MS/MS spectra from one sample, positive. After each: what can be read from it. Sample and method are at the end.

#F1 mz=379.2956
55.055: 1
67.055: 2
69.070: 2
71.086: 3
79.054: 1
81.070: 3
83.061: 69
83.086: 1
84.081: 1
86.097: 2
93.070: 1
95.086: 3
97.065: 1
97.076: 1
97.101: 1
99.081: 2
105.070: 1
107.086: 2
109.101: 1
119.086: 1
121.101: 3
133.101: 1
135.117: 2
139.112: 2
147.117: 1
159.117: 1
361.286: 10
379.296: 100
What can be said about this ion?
Composition C22H39N2O3+; not identified further. Eluted at 293 s.
Peak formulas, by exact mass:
81.070 C6H9+
83.061 C4H7N2+
95.086 C7H11+
361.286 C22H37N2O2+ (H2O lost)
379.296 precursor
Candidates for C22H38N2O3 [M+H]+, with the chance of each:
O=C(O)C=CC(CCCCCCCCCCCCCCO)NC1=NC=CC1 (in silico) (21%)
not listed (79%)

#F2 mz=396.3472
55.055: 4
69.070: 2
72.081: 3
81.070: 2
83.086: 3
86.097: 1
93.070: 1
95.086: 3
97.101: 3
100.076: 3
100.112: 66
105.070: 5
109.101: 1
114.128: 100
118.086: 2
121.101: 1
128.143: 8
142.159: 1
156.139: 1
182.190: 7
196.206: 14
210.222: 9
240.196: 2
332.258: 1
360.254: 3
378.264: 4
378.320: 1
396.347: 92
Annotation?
Tentative composition C24H46NO3+. Eluted at 310 s.
Peak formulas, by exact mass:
100.112 C6H14N+
105.070 C8H9+
114.128 C7H16N+
128.143 C8H18N+
182.190 C12H24N+
196.206 C13H26N+
210.222 C14H28N+
396.347 precursor

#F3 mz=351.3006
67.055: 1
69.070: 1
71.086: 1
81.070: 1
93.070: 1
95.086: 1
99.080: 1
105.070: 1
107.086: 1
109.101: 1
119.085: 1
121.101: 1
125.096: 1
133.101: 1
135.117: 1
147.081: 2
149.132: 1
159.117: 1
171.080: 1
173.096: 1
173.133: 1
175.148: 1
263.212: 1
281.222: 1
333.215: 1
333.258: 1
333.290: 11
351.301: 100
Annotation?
Likely formula C21H38N2O2 ([M+H]+, ion C21H39N2O2+). Eluted at 303 s.
Peak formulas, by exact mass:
67.055 C5H7+
69.070 C5H9+
71.086 C5H11+
81.070 C6H9+
93.070 C7H9+
95.086 C7H11+
99.080 C6H11O+
105.070 C8H9+
107.086 C8H11+
109.101 C8H13+
119.085 C9H11+
125.096 C8H13O+
133.101 C10H13+
135.117 C10H15+
147.081 C10H11O+
149.132 C11H17+
159.117 C12H15+
171.080 C12H11O+
173.096 C12H13O+
173.133 C13H17+
175.148 C13H19+
263.212 C16H27N2O+ (C5H12O lost)
281.222 C16H29N2O2+ (C5H10 lost)
333.290 C21H37N2O+ (H2O lost)
351.301 precursor

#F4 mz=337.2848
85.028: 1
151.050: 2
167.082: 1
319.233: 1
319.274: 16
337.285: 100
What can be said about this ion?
Composition C20H37N2O2+; not identified further. Eluted at 304 s.
Peak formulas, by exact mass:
85.028 C4H5O2+
167.082 C8H11N2O2+
319.274 C20H35N2O+ (H2O lost)
337.285 precursor

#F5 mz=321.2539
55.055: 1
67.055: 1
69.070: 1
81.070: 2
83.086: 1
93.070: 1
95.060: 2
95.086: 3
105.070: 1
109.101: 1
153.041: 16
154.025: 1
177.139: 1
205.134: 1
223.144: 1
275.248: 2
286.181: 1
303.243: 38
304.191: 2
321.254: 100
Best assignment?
Composition C19H33N2O2+; not identified further. Eluted at 288 s.
Peak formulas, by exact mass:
81.070 C6H9+
95.060 C5H7N2+
95.086 C7H11+
275.248 C18H31N2+ (CH2O2 lost)
303.243 C19H31N2O+ (H2O lost)
321.254 precursor

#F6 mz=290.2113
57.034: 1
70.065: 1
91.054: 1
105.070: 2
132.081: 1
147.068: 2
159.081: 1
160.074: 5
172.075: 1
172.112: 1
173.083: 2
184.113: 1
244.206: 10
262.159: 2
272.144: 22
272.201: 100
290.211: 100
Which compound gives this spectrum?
Composition C18H28NO2+; not identified further. Eluted at 312 s.
Peak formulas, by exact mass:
244.206 C17H26N+ (CH2O2 lost)
272.201 C18H26NO+ (H2O lost)
290.211 precursor

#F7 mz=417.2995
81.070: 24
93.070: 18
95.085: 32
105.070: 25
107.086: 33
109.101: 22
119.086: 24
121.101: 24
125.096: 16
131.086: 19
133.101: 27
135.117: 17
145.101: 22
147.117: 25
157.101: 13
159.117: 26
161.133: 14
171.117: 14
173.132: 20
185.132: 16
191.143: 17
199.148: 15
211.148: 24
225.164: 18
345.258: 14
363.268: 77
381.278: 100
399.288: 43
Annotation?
Composition C26H41O4+; not identified further. Eluted at 304 s.
Peak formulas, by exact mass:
81.070 C6H9+
93.070 C7H9+
95.085 C7H11+
105.070 C8H9+
107.086 C8H11+
109.101 C8H13+
119.086 C9H11+
125.096 C8H13O+
131.086 C10H11+
133.101 C10H13+
135.117 C10H15+
145.101 C11H13+
147.117 C11H15+
157.101 C12H13+
159.117 C12H15+
161.133 C12H17+
171.117 C13H15+
173.132 C13H17+
185.132 C14H17+
191.143 C13H19O+
199.148 C15H19+
211.148 C16H19+
225.164 C17H21+
345.258 C26H33+ (H8O4 lost)
363.268 C26H35O+ (3 H2O lost)
381.278 C26H37O2+ (2 H2O lost)
Candidates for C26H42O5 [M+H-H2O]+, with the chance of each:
CC=C1C(O)C2C(CC(O)C3(C)C(C(C)CCC(=O)O)CCC23)C2(C)CCC(O)CC12 (14%)
not listed (86%)

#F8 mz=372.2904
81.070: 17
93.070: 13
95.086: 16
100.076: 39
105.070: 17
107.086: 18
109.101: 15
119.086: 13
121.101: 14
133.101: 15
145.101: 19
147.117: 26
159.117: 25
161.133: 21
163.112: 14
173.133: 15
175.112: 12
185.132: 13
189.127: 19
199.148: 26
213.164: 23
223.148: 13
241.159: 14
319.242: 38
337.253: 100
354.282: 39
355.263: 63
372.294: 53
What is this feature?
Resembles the [M+H-2H2O]+ spectrum of glycohyocholic acid (CC(CCC(=O)NCC(=O)O)C1CCC2C3C(O)C(O)C4CC(O)CCC4(C)C3CCC12C, m/z 430.2952); the precursor differs by -C2H2O2. That gives C24H38NO2+. The formula is firmer than the structure. Eluted at 289 s.
Peak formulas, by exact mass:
100.076 C5H10NO+
105.070 C8H9+
109.101 C8H13+
119.086 C9H11+
133.101 C10H13+
145.101 C11H13+
147.117 C11H15+
159.117 C12H15+
161.133 C12H17+
163.112 C11H15O+
173.133 C13H17+
175.112 C12H15O+
185.132 C14H17+
189.127 C13H17O+
199.148 C15H19+
213.164 C16H21+
241.159 C17H21O+
319.242 C24H31+ (2 H2O + NH3 lost)
337.253 C24H33O+ (H2O + NH3 lost)
355.263 C24H35O2+ (NH3 lost)
372.294 precursor

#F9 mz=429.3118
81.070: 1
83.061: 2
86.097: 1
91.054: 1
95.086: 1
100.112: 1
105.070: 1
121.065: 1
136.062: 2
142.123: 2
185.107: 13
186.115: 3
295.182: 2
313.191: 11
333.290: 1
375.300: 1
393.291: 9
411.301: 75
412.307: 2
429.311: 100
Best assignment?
Tentative composition C26H41N2O3+. Eluted at 289 s.
Peak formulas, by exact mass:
185.107 C12H13N2+
313.191 C19H25N2O2+
393.291 C26H37N2O+ (2 H2O lost)
411.301 C26H39N2O2+ (H2O lost)
429.311 precursor

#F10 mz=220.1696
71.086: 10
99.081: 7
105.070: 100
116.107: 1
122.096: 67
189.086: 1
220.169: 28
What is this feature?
Likely formula C14H21NO ([M+H]+, ion C14H22NO+). Eluted at 305 s.
Peak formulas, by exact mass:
71.086 C5H11+
99.081 C6H11O+
105.070 C8H9+
122.096 C8H12N+ (C6H10O lost)
220.169 precursor
Candidates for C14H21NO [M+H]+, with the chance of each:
3-methyl-N-(2-phenylethyl)pentanamide, CCC(C)CC(=O)NCCc1ccccc1 (13%)
Phenylethylamide 219.2, CCCCCC(=O)NCCc1ccccc1 (9%)
not listed (78%)

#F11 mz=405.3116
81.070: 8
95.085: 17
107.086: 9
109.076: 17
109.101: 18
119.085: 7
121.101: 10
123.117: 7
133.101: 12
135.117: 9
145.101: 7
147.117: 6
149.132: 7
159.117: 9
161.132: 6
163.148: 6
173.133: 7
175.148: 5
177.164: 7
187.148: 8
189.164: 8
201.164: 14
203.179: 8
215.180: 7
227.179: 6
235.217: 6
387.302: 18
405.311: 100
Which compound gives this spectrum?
Tentative composition C24H41N2O3+. Eluted at 302 s.
Peak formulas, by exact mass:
81.070 C6H9+
95.085 C7H11+
107.086 C8H11+
109.076 C6H9N2+
109.101 C8H13+
119.085 C9H11+
123.117 C9H15+
133.101 C10H13+
135.117 C10H15+
145.101 C11H13+
147.117 C11H15+
149.132 C11H17+
159.117 C12H15+
161.132 C12H17+
163.148 C12H19+
173.133 C13H17+
175.148 C13H19+
177.164 C13H21+
187.148 C14H19+
189.164 C14H21+
201.164 C15H21+
203.179 C15H23+
215.180 C16H23+
227.179 C17H23+
235.217 C15H27N2+
387.302 C24H39N2O2+ (H2O lost)
405.311 precursor

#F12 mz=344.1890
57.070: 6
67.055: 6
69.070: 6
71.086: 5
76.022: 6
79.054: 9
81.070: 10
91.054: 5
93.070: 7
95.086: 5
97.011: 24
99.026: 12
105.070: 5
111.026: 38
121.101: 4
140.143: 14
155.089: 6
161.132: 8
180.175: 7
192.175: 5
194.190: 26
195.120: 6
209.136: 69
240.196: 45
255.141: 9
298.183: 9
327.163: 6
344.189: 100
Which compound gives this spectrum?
Composition C17H30NO4S+; not identified further. Class: Carboxylic acids and derivatives. Eluted at 292 s.
Peak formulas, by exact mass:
57.070 C4H9+
67.055 C5H7+
69.070 C5H9+
71.086 C5H11+
76.022 C2H6NS+
79.054 C6H7+
81.070 C6H9+
91.054 C7H7+
93.070 C7H9+
95.086 C7H11+
97.011 C5H5S+
99.026 C5H7S+
105.070 C8H9+
111.026 C6H7S+
140.143 C9H18N+
155.089 C9H15S+
161.132 C12H17+
180.175 C12H22N+
192.175 C13H22N+
194.190 C13H24N+
195.120 C12H19S+
209.136 C13H21S+
240.196 C14H26NO2+
255.141 C14H23O2S+ (C3H7NO2 lost)
298.183 C16H28NO2S+ (CH2O2 lost)
327.163 C17H27O4S+ (NH3 lost)
344.189 precursor

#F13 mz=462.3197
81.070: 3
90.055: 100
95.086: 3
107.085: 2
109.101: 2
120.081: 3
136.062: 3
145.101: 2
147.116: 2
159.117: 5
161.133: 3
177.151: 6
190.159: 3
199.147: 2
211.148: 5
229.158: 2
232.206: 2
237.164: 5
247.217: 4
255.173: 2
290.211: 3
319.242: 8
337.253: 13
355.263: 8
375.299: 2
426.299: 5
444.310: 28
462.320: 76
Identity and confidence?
Likely formula C27H43NO5 ([M+H]+, ion C27H44NO5+). Eluted at 294 s.
Peak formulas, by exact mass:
90.055 C3H8NO2+
159.117 C12H15+
211.148 C16H19+
237.164 C18H21+
319.242 C24H31+
337.253 C24H33O+
355.263 C24H35O2+
426.299 C27H40NO3+ (2 H2O lost)
444.310 C27H42NO4+ (H2O lost)
462.320 precursor

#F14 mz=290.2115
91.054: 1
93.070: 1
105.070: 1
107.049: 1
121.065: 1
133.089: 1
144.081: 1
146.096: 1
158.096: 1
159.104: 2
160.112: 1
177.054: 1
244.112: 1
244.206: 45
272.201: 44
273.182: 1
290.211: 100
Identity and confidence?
Likely formula C18H27NO2 ([M+H]+, ion C18H28NO2+). Eluted at 285 s.
Peak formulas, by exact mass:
244.206 C17H26N+ (CH2O2 lost)
272.201 C18H26NO+ (H2O lost)
290.211 precursor

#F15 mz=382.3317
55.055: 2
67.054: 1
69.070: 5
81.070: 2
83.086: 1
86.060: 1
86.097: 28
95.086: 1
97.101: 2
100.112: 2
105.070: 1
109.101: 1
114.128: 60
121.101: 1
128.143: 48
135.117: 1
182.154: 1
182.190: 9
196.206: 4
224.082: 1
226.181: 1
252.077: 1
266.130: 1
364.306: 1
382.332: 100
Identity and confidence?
Tentative composition C23H44NO3+. Eluted at 297 s.
Peak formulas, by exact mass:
69.070 C5H9+
86.097 C5H12N+
114.128 C7H16N+
128.143 C8H18N+
182.190 C12H24N+
196.206 C13H26N+
382.332 precursor

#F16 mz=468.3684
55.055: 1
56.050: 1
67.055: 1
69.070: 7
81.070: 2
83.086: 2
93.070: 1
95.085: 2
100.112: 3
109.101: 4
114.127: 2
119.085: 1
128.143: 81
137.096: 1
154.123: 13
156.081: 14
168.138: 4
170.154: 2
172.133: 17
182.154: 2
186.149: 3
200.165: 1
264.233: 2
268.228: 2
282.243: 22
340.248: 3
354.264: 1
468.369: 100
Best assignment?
Tentative composition C27H50NO5+. Eluted at 294 s.
Peak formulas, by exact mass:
69.070 C5H9+
109.101 C8H13+
128.143 C8H18N+
154.123 C9H16NO+
156.081 C11H10N+
168.138 C10H18NO+
172.133 C9H18NO2+
186.149 C10H20NO2+
282.243 C17H32NO2+
340.248 C19H34NO4+
468.369 precursor

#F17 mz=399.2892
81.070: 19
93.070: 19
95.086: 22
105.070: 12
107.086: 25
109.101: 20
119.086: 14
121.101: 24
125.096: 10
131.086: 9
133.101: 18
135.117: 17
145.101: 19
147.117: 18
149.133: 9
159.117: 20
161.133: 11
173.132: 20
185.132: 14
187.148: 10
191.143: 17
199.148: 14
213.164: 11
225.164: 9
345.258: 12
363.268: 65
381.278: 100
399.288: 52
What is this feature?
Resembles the [M+H-H2O]+ spectrum of 9-acetyl-17-hydroxy-10,14-dimethyl-20-oxahexacyclo[11.9.0.0<2,10>.0<4,9>.0<14, 19>.0<19,21>]docosane (CC(=O)C12CCCCC1CC1C3CC4OC45CC(O)CCC5(C)C3CCC12C, m/z 369.2788); the precursor differs by +CH2O. Ion formula C26H39O3+. The formula is firmer than the structure. Eluted at 303 s.
Peak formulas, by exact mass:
81.070 C6H9+
93.070 C7H9+
95.086 C7H11+
105.070 C8H9+
107.086 C8H11+
109.101 C8H13+
119.086 C9H11+
125.096 C8H13O+
131.086 C10H11+
133.101 C10H13+
135.117 C10H15+
145.101 C11H13+
147.117 C11H15+
149.133 C11H17+
159.117 C12H15+
161.133 C12H17+
173.132 C13H17+
185.132 C14H17+
187.148 C14H19+
191.143 C13H19O+
199.148 C15H19+
213.164 C16H21+
225.164 C17H21+
363.268 C26H35O+ (2 H2O lost)
381.278 C26H37O2+ (H2O lost)
399.288 precursor

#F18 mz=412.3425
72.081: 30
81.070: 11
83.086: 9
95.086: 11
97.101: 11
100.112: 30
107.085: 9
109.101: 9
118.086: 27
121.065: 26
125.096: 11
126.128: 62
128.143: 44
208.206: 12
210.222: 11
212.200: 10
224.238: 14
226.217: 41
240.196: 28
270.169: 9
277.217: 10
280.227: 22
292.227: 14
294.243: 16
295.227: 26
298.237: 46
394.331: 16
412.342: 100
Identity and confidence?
Tentative composition C24H46NO4+. Eluted at 289 s.
Peak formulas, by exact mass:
72.081 C4H10N+
81.070 C6H9+
83.086 C6H11+
95.086 C7H11+
97.101 C7H13+
100.112 C6H14N+
107.085 C8H11+
109.101 C8H13+
118.086 C5H12NO2+
121.065 C8H9O+
125.096 C8H13O+
126.128 C8H16N+
128.143 C8H18N+
208.206 C14H26N+
210.222 C14H28N+
212.200 C13H26NO+
224.238 C15H30N+
226.217 C14H28NO+
240.196 C14H26NO2+
270.169 C14H24NO4+
280.227 C17H30NO2+
294.243 C18H32NO2+
295.227 C18H31O3+
298.237 C17H32NO3+
394.331 C24H44NO3+ (H2O lost)
412.342 precursor

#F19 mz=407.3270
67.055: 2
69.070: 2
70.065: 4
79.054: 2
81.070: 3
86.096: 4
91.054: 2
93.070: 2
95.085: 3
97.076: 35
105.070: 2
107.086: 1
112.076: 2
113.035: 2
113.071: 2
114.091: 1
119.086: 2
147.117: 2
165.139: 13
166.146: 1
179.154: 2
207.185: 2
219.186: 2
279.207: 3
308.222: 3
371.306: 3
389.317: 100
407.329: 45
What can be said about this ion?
Likely formula C24H42N2O3 ([M+H]+, ion C24H43N2O3+). Eluted at 285 s.
Peak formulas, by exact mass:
70.065 C4H8N+
97.076 C5H9N2+
165.139 C10H17N2+
389.317 C24H41N2O2+ (H2O lost)
407.329 precursor
Candidates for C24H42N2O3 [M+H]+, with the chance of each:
CC(CCC(=O)O)C1CCC2C3C(O)CC4CC(NN)CCC4(C)C3CCC12C (9%)
CCCCCC(O)C=CC1CCC(=O)C1CCCCCCC(=O)N1CCNCC1 (in silico) (6%)
not listed (85%)

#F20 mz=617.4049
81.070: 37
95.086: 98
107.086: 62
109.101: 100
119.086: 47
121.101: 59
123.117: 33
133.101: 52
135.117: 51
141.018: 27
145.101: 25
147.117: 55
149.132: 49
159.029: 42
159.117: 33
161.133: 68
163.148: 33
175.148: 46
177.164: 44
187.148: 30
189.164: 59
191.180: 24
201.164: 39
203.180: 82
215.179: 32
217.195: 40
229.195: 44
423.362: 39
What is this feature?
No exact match. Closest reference: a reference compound, CC(=O)OCC1(C)C(OC(C)=O)CCC2(C)CC3CCC4=C(CC(=O)C5C4(C)CCC(OC(C)=O)C5(C)C)CC3(C)CC21 ([M+H]+ 599.3942), shifted by +18.0106 (+H2O). That gives C36H57O8+. Most simply water added: a hydrated form, or a less dehydrated ion of the same compound, position undetermined. Treat the relationship as a lead only. Eluted at 308 s.
Peak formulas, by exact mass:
81.070 C6H9+
95.086 C7H11+
107.086 C8H11+
109.101 C8H13+
119.086 C9H11+
123.117 C9H15+
133.101 C10H13+
135.117 C10H15+
141.018 C6H5O4+
145.101 C11H13+
147.117 C11H15+
149.132 C11H17+
159.029 C6H7O5+
159.117 C12H15+
161.133 C12H17+
163.148 C12H19+
175.148 C13H19+
177.164 C13H21+
187.148 C14H19+
189.164 C14H21+
191.180 C14H23+
201.164 C15H21+
203.180 C15H23+
215.179 C16H23+
217.195 C16H25+
229.195 C17H25+
423.362 C30H47O+

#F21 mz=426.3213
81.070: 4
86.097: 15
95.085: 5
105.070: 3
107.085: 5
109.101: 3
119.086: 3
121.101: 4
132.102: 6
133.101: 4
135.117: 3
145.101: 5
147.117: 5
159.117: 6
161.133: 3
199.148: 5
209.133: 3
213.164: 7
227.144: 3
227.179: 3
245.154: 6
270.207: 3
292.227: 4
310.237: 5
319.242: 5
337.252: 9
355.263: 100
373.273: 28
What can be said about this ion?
Composition C24H44NO5+; not identified further. Eluted at 297 s.
Peak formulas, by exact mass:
81.070 C6H9+
95.085 C7H11+
107.085 C8H11+
145.101 C11H13+
147.117 C11H15+
159.117 C12H15+
199.148 C15H19+
213.164 C16H21+
310.237 C18H32NO3+
337.252 C24H33O+ (H11NO4 lost)
355.263 C24H35O2+ (H9NO3 lost)
373.273 C24H37O3+ (2 H2O + NH3 lost)

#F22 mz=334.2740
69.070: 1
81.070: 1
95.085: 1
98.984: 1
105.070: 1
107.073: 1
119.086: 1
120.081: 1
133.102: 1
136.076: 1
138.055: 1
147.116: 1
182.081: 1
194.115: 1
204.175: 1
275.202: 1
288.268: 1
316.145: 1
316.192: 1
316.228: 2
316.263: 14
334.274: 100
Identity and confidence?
Likely formula C21H35NO2 ([M+H]+, ion C21H36NO2+). Eluted at 303 s.
Peak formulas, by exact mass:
81.070 C6H9+
95.085 C7H11+
105.070 C8H9+
119.086 C9H11+
120.081 C8H10N+
136.076 C8H10NO+
288.268 C20H34N+ (CH2O2 lost)
316.263 C21H34NO+ (H2O lost)
334.274 precursor
Candidates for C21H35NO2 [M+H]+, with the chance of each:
Cc1cccc(CCCCCCCCCCCCCCC(=O)O)n1 (in silico) (17%)
15-(4-aminophenyl)pentadecanoic acid, Nc1ccc(CCCCCCCCCCCCCCC(=O)O)cc1 (14%)
not listed (69%)

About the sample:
Source given for the study: environmental samples
Mass spectrometer: Q Exactive
Study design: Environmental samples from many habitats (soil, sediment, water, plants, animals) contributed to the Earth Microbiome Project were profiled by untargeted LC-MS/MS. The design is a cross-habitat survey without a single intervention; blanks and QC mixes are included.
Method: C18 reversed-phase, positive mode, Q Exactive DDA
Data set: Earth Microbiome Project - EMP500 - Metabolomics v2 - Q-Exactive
